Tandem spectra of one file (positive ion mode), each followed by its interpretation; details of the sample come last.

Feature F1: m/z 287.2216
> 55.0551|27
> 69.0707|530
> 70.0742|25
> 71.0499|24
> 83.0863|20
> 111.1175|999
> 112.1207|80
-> Level 2: 2,2,4-Trimethyl-1,3-pentadienol diisobutyrate | C16H30O4 | [M+H]+ | C(C)(C)C(=O)OCC(C)(C)C(OC(=O)C(C)C)C(C)C. Belongs to Organic acids and derivatives / Carboxylic acids and derivatives. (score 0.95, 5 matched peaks). RT = 3523 s Energy setting: 30.
Fragment ions: 55.0551: C4H7+; 69.0707: C5H9+; 71.0499: C4H7O+ (piece *C(=O)C(C)C); 111.1175: C8H15+

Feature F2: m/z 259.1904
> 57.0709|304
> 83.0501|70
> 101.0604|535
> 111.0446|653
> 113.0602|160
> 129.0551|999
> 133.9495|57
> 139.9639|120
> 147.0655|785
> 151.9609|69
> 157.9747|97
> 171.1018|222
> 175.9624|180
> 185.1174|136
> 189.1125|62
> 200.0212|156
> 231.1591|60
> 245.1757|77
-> Ion C14H27O4+, likely [M+H]+ of C14H26O4; structure open. Class: Fatty Acyls. Estimated probability 0.99. RT = 3523 s Energy setting: 30.
Ranked candidates for C14H26O4 [M+H]+: Diisobutyl adipate, CC(C)COC(=O)CCCCC(=O)OCC(C)C (49%); dibutyladipate, CCCCOC(=O)CCCCC(=O)OCCCC (13%); not listed (38%)
Fragment ions: 57.0709: C4H9+; 83.0501: C5H7O+; 101.0604: C5H9O2+; 111.0446: C6H7O2+; 113.0602: C6H9O2+; 129.0551: C6H9O3+; 147.0655: C6H11O4+; 171.1018: C9H15O3+; 185.1174: C10H17O3+; 189.1125: C9H17O4+; 231.1591: C12H23O4+; 245.1757: C13H25O4+

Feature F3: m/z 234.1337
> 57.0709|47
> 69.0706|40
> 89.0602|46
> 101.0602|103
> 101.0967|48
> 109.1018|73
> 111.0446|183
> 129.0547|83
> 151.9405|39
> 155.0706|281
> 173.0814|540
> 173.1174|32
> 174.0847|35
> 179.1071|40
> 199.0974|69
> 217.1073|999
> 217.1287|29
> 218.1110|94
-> Composition C10H20NO5+; not identified further. Estimated probability 1.00. RT = 3527 s Energy setting: 30.
Fragment ions: 57.0709: C4H9+; 89.0602: C4H9O2+; 101.0602: C5H9O2+; 101.0967: C6H13O+; 109.1018: C8H13+; 111.0446: C6H7O2+; 129.0547: C6H9O3+; 155.0706: C8H11O3+; 173.0814: C8H13O4+; 199.0974: C10H15O4+; 217.1073: C10H17O5+

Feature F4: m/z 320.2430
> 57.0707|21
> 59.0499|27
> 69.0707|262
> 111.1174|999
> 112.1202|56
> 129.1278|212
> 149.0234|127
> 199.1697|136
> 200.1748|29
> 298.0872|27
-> Ion C16H34NO5+, likely [M+NH4]+ of C16H30O5; structure open. Estimated probability 0.96. RT = 3531 s Energy setting: 30.
Fragment ions: 69.0707: C5H9+; 111.1174: C8H15+; 129.1278: C8H17O+; 199.1697: C12H23O2+

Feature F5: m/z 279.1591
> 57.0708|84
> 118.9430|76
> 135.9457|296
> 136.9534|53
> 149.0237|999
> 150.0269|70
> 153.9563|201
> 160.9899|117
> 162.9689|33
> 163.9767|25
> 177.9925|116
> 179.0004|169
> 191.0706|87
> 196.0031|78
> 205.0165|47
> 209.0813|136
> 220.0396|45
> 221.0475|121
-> Ion C16H23O4+, likely [M+H]+ of C16H22O4; structure open. Class: Benzene and substituted derivatives. Estimated probability 0.99. RT = 3535 s Energy setting: 30.
Ranked candidates for C16H22O4 [M+H]+: Dibutyl phthalate, CCCCOC(=O)c1ccccc1C(=O)OCCCC (30%); Diisobutyl phthalate, CC(C)COC(=O)c1ccccc1C(=O)OCC(C)C (9%); not listed (61%)
Fragment ions: 57.0708: C4H9+; 149.0237: C8H5O3+; 191.0706: C11H11O3+; 209.0813: C11H13O4+

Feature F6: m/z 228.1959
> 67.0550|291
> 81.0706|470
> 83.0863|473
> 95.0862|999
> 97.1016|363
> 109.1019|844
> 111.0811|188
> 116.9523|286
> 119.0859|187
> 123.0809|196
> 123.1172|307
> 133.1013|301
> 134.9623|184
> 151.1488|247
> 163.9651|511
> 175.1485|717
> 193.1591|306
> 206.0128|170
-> Composition C13H26NO2+; not identified further. Estimated probability 0.99. RT = 3536 s Energy setting: 30.
Fragment ions: 67.0550: C5H7+; 81.0706: C6H9+; 83.0863: C6H11+; 95.0862: C7H11+; 97.1016: C7H13+; 109.1019: C8H13+; 111.0811: C7H11O+; 119.0859: C9H11+; 123.0809: C8H11O+; 123.1172: C9H15+; 133.1013: C10H13+; 151.1488: C11H19+; 175.1485: C13H19+; 193.1591: C13H21O+

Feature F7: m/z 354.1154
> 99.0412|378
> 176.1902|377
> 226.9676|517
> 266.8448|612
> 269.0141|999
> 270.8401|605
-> No confident match or formula. RT = 3538 s Energy setting: 30.

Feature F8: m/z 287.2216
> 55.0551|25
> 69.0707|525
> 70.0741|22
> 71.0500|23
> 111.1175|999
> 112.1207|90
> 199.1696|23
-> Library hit: 2,2,4-Trimethyl-1,3-pentadienol diisobutyrate; C16H30O4; [M+H]+; CC(C)C(=O)OCC(C)(C)C(OC(=O)C(C)C)C(C)C. (Organic acids and derivatives / Carboxylic acids and derivatives). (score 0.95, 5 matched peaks). RT = 3540 s Energy setting: 30.
Fragment ions: 55.0551: C4H7+; 69.0707: C5H9+; 71.0500: C4H7O+ (piece *C(=O)C(C)C); 111.1175: C8H15+

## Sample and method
Species named by the depositors: Reticulitermes speratus
MS platform: Q Exactive
Sample: tissue: Worker midgut content; isolate: WMC_MT548; organism: Reticulitermes speratus
Accession: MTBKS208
